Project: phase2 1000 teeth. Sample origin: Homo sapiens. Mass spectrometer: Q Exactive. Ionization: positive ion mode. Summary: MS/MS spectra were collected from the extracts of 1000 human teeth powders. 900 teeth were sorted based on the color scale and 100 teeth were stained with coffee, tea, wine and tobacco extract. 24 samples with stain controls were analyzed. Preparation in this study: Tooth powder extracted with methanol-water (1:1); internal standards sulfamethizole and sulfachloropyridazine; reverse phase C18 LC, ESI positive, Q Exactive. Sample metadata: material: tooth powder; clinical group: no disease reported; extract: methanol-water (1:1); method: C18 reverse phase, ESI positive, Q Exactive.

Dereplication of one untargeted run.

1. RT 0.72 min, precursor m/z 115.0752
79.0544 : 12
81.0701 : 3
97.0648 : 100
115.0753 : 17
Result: Ion C6H11O2+, likely [M+H]+ of C6H10O2; structure open.
Structure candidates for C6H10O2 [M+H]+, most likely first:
- 3-hexenoic acid, CCC=CCC(=O)O: 0.19
- 5-Hexanolide, CC1CCCC(=O)O1: 0.06
- Hexane-2,5-dione, CC(=O)CCC(C)=O: 0.06
- 4-Methyl-2-pentenoic acid, CC(C)C=CC(=O)O: 0.05
- Cyclopentanecarboxylic acid, O=C(O)C1CCCC1: 0.04
- none of these: 0.60
Assigned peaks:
- 79.0544: C6H7+
- 97.0648: C6H9O+
- 115.0753: C6H11O2+ precursor

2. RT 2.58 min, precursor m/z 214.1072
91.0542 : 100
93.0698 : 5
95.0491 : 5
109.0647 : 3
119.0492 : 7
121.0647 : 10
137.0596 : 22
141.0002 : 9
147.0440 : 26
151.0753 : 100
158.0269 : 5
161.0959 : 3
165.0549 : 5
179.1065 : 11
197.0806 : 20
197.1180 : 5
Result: Composition C10H16NO4+; not identified further.
Assigned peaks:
- 91.0542: C7H7+
- 93.0698: C7H9+
- 95.0491: C6H7O+
- 119.0492: C8H7O+
- 121.0647: C8H9O+
- 137.0596: C8H9O2+
- 147.0440: C9H7O2+
- 151.0753: C9H11O2+
- 165.0549: C9H9O3+
- 197.0806: C10H13O4+

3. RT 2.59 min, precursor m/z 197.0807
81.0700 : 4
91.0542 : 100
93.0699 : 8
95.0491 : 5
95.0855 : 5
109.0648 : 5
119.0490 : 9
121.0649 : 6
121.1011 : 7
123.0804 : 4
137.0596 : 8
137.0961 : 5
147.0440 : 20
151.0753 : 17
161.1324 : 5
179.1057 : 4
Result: Composition C10H13O4+; not identified further. Co-elutes with 2, which gives this ion as a fragment: possibly formed in the source.
Assigned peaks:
- 81.0700: C6H9+
- 91.0542: C7H7+
- 93.0699: C7H9+
- 95.0491: C6H7O+
- 95.0855: C7H11+
- 109.0648: C7H9O+
- 119.0490: C8H7O+
- 121.0649: C8H9O+
- 137.0596: C8H9O2+
- 147.0440: C9H7O2+
- 151.0753: C9H11O2+

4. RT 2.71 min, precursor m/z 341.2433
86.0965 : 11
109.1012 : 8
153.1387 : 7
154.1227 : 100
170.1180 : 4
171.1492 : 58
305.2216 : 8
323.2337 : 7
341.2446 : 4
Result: Ion C18H33N2O4+, likely [M+H]+ of C18H32N2O4; structure open.
Assigned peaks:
- 86.0965: C5H12N+
- 109.1012: C8H13+
- 153.1387: C9H17N2+
- 154.1227: C9H16NO+
- 170.1180: C9H16NO2+
- 171.1492: C9H19N2O+
- 305.2216: C18H29N2O2+
- 323.2337: C18H31N2O3+
- 341.2446: C18H33N2O4+ precursor

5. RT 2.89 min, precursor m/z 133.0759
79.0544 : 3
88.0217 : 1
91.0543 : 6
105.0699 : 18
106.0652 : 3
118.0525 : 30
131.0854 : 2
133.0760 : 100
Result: Ion C8H9N2+, likely [M+H]+ of C8H8N2; structure open.
Structure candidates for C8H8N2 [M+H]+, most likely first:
- 5-Methylbenzimidazole, Cc1ccc2nc[nH]c2c1: 0.30
- 5-Methyl-5H-cyclopenta[b]pyrazine, CC1C=Cc2nccnc21: 0.27
- none of these: 0.43
Assigned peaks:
- 79.0544: C6H7+
- 91.0543: C7H7+
- 106.0652: C7H8N+
- 118.0525: C7H6N2+•
- 133.0760: C8H9N2+ precursor

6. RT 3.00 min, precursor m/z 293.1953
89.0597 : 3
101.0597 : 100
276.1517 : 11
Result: Ion C14H29O6+, likely [M+H]+ of C14H28O6; structure open.
Structure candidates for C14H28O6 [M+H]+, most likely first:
- CCC(=O)OCCOCCOCCOCCOC(C)C (in silico): 0.05
- CC(=O)OCC(C)OCC(C)OCC(C)OCC(C)O (in silico): 0.04
- CC(=O)OC(C)COC(C)COC(C)COC(C)CO (in silico): 0.03
- none of these: 0.88
Assigned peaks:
- 101.0597: C5H9O2+

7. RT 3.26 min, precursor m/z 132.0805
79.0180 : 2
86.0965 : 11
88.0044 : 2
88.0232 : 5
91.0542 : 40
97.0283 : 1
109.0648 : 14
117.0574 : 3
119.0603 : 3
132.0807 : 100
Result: Composition C9H10N+; not identified further.
Assigned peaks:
- 91.0542: C7H7+
- 132.0807: C9H10N+ precursor

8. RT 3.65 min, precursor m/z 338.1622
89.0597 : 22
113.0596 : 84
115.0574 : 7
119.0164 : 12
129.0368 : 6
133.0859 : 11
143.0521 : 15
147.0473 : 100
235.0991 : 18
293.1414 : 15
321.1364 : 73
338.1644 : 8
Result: Composition C14H28NO6S+; not identified further.
Assigned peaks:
- 89.0597: C4H9O2+
- 113.0596: C6H9O2+
- 115.0574: C6H11S+
- 119.0164: C4H7O2S+
- 129.0368: C6H9OS+
- 133.0859: C6H13O3+
- 143.0521: C7H11OS+
- 147.0473: C6H11O2S+
- 235.0991: C10H19O4S+
- 293.1414: C13H25O5S+
- 321.1364: C14H25O6S+
- 338.1644: C14H28NO6S+ precursor

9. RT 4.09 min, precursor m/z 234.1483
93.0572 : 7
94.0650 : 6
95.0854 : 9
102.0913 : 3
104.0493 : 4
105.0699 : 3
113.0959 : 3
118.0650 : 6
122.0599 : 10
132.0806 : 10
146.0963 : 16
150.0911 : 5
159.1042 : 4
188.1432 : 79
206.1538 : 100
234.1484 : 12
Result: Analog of fusaric acid (CCCCc1ccc(C(=O)O)nc1); mass difference +54.0470, +C4H6. So [M+H]+ of C14H19NO2. The scaffold is a hypothesis.
Assigned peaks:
- 94.0650: C6H8N+
- 104.0493: C7H6N+
- 105.0699: C8H9+
- 118.0650: C8H8N+
- 132.0806: C9H10N+
- 146.0963: C10H12N+
- 188.1432: C13H18N+
- 206.1538: C13H20NO+
- 234.1484: C14H20NO2+ precursor

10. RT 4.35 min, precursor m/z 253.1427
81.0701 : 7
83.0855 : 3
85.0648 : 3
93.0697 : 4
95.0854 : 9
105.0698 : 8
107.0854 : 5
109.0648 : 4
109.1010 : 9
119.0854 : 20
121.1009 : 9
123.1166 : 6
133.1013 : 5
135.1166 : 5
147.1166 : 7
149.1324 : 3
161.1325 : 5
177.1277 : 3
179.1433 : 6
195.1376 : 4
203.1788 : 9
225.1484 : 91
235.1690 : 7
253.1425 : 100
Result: Level 3: related to the [M+H]+ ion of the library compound, CC1=C2C3OC(=O)C(C)(O)C3CCC2(C)CCC1=O, with -C (-12.0000 Da). Formula C14H20O4, [M+H]+. The formula is firmer than the structure.
Assigned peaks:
- 81.0701: C6H9+
- 83.0855: C6H11+
- 85.0648: C5H9O+
- 93.0697: C7H9+
- 95.0854: C7H11+
- 105.0698: C8H9+
- 107.0854: C8H11+
- 109.0648: C7H9O+
- 109.1010: C8H13+
- 119.0854: C9H11+
- 121.1009: C9H13+
- 123.1166: C9H15+
- 133.1013: C10H13+
- 135.1166: C10H15+
- 147.1166: C11H15+
- 149.1324: C11H17+
- 161.1325: C12H17+
- 177.1277: C12H17O+
- 179.1433: C12H19O+
- 195.1376: C12H19O2+
- 225.1484: C13H21O3+
- 253.1425: C14H21O4+ precursor

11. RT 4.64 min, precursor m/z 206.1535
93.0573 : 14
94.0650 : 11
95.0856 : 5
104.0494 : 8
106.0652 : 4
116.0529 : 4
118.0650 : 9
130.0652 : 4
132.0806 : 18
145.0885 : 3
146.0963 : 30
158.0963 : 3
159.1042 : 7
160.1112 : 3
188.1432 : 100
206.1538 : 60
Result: Ion C13H20NO+, likely [M+H]+ of C13H19NO; structure open.
Assigned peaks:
- 93.0573: C6H7N+•
- 94.0650: C6H8N+
- 95.0856: C7H11+
- 104.0494: C7H6N+
- 106.0652: C7H8N+
- 118.0650: C8H8N+
- 132.0806: C9H10N+
- 146.0963: C10H12N+
- 188.1432: C13H18N+
- 206.1538: C13H20NO+ precursor

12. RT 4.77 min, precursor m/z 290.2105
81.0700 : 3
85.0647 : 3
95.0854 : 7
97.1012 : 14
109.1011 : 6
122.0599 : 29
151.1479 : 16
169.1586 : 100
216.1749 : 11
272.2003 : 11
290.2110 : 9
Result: Ion C18H28NO2+, likely [M+H]+ of C18H27NO2; structure open.
Assigned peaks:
- 95.0854: C7H11+
- 97.1012: C7H13+
- 109.1011: C8H13+
- 122.0599: C7H8NO+
- 151.1479: C11H19+
- 169.1586: C11H21O+
- 216.1749: C15H22N+
- 272.2003: C18H26NO+
- 290.2110: C18H28NO2+ precursor

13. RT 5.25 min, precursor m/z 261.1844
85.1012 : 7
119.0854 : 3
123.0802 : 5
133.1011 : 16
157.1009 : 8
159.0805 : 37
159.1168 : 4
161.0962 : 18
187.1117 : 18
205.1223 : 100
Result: Ion C17H25O2+, likely [M+H]+ of C17H24O2; structure open.
Assigned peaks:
- 85.1012: C6H13+
- 123.0802: C8H11O+
- 133.1011: C10H13+
- 157.1009: C12H13+
- 159.0805: C11H11O+
- 161.0962: C11H13O+
- 187.1117: C13H15O+
- 205.1223: C13H17O2+

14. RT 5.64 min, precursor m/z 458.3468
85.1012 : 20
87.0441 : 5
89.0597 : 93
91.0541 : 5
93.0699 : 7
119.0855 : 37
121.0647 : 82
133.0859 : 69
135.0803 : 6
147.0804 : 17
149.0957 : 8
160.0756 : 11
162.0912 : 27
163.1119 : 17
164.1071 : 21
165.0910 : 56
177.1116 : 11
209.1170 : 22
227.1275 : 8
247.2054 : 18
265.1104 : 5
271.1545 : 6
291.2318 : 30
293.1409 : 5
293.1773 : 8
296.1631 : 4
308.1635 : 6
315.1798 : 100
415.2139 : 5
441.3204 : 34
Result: Composition C25H48NO6+; not identified further. Class: Benzene and substituted derivatives.
Assigned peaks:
- 85.1012: C6H13+
- 87.0441: C4H7O2+
- 91.0541: C7H7+
- 93.0699: C7H9+
- 119.0855: C9H11+
- 121.0647: C8H9O+
- 135.0803: C9H11O+
- 147.0804: C10H11O+
- 149.0957: C10H13O+
- 160.0756: C10H10NO+
- 162.0912: C10H12NO+
- 163.1119: C11H15O+
- 164.1071: C10H14NO+
- 165.0910: C10H13O2+
- 209.1170: C12H17O3+
- 227.1275: C12H19O4+
- 247.2054: C17H27O+
- 271.1545: C14H23O5+
- 315.1798: C16H27O6+
- 441.3204: C25H45O6+

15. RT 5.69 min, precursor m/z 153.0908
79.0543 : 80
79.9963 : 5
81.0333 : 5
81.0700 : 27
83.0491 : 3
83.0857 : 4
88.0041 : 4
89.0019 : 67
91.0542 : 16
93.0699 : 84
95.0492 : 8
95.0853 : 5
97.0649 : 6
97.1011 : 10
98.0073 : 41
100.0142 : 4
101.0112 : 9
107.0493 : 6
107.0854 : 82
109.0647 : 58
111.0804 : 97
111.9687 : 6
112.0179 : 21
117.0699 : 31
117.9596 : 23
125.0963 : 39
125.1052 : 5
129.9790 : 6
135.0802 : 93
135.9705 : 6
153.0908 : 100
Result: Composition C9H13O2+; not identified further.
Assigned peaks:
- 79.0543: C6H7+
- 81.0333: C5H5O+
- 81.0700: C6H9+
- 83.0857: C6H11+
- 91.0542: C7H7+
- 93.0699: C7H9+
- 95.0492: C6H7O+
- 95.0853: C7H11+
- 97.0649: C6H9O+
- 97.1011: C7H13+
- 107.0493: C7H7O+
- 107.0854: C8H11+
- 109.0647: C7H9O+
- 111.0804: C7H11O+
- 117.0699: C9H9+
- 125.0963: C8H13O+
- 135.0802: C9H11O+
- 153.0908: C9H13O2+ precursor

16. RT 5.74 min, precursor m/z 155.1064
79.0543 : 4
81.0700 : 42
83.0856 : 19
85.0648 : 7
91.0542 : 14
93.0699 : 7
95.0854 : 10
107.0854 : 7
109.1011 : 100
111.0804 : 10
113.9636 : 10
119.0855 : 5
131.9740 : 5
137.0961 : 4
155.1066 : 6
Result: Ion C9H15O2+, likely [M+H]+ of C9H14O2; structure open.
Assigned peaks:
- 79.0543: C6H7+
- 81.0700: C6H9+
- 83.0856: C6H11+
- 85.0648: C5H9O+
- 91.0542: C7H7+
- 93.0699: C7H9+
- 95.0854: C7H11+
- 107.0854: C8H11+
- 109.1011: C8H13+
- 111.0804: C7H11O+
- 119.0855: C9H11+
- 137.0961: C9H13O+
- 155.1066: C9H15O2+ precursor

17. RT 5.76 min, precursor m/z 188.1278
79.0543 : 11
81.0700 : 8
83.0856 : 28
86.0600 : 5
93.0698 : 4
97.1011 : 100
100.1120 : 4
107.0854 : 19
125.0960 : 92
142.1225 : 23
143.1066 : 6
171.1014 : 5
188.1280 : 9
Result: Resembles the [M+H]+ spectrum of Azelaic acid (O=C(O)CCCCCCCC(=O)O, m/z 189.1121); the precursor differs by +HN -O. That gives C9H17NO3 ([M+H]+). Probably O replaced by NH (such as acid to amide); the site is not known. The scaffold is a hypothesis.
Assigned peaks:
- 79.0543: C6H7+
- 81.0700: C6H9+
- 83.0856: C6H11+
- 86.0600: C4H8NO+
- 93.0698: C7H9+
- 97.1011: C7H13+
- 100.1120: C6H14N+
- 107.0854: C8H11+
- 125.0960: C8H13O+
- 142.1225: C8H16NO+
- 143.1066: C8H15O2+
- 171.1014: C9H15O3+
- 188.1280: C9H18NO3+ precursor

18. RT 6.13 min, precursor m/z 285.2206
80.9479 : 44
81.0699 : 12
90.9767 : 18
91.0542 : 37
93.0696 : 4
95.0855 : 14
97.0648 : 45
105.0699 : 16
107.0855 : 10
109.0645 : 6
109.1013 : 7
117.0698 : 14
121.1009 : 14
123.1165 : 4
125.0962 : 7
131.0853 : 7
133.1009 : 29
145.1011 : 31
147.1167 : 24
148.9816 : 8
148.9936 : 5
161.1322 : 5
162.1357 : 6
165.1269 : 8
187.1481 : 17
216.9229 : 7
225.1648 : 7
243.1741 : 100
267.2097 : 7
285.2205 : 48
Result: Composition C20H29O+; not identified further.
Assigned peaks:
- 81.0699: C6H9+
- 91.0542: C7H7+
- 95.0855: C7H11+
- 97.0648: C6H9O+
- 105.0699: C8H9+
- 107.0855: C8H11+
- 109.0645: C7H9O+
- 109.1013: C8H13+
- 117.0698: C9H9+
- 121.1009: C9H13+
- 123.1165: C9H15+
- 125.0962: C8H13O+
- 131.0853: C10H11+
- 133.1009: C10H13+
- 145.1011: C11H13+
- 147.1167: C11H15+
- 161.1322: C12H17+
- 165.1269: C11H17O+
- 187.1481: C14H19+
- 225.1648: C17H21+
- 243.1741: C17H23O+
- 267.2097: C20H27+
- 285.2205: C20H29O+ precursor

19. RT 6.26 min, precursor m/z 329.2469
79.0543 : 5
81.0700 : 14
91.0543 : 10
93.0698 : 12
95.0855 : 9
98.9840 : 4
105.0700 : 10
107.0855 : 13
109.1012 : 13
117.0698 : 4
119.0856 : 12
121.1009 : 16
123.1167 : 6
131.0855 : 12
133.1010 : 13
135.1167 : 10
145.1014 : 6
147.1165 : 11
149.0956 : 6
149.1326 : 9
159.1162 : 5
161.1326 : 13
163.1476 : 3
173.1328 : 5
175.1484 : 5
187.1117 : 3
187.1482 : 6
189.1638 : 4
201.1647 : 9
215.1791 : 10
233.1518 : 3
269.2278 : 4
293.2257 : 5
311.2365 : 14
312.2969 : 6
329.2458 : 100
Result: Composition C22H33O2+; not identified further.
Assigned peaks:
- 79.0543: C6H7+
- 81.0700: C6H9+
- 91.0543: C7H7+
- 93.0698: C7H9+
- 95.0855: C7H11+
- 105.0700: C8H9+
- 107.0855: C8H11+
- 109.1012: C8H13+
- 117.0698: C9H9+
- 119.0856: C9H11+
- 121.1009: C9H13+
- 123.1167: C9H15+
- 131.0855: C10H11+
- 133.1010: C10H13+
- 135.1167: C10H15+
- 145.1014: C11H13+
- 147.1165: C11H15+
- 149.0956: C10H13O+
- 149.1326: C11H17+
- 159.1162: C12H15+
- 161.1326: C12H17+
- 163.1476: C12H19+
- 173.1328: C13H17+
- 175.1484: C13H19+
- 187.1117: C13H15O+
- 187.1482: C14H19+
- 189.1638: C14H21+
- 201.1647: C15H21+
- 215.1791: C16H23+
- 293.2257: C22H29+
- 311.2365: C22H31O+
- 329.2458: C22H33O2+ precursor
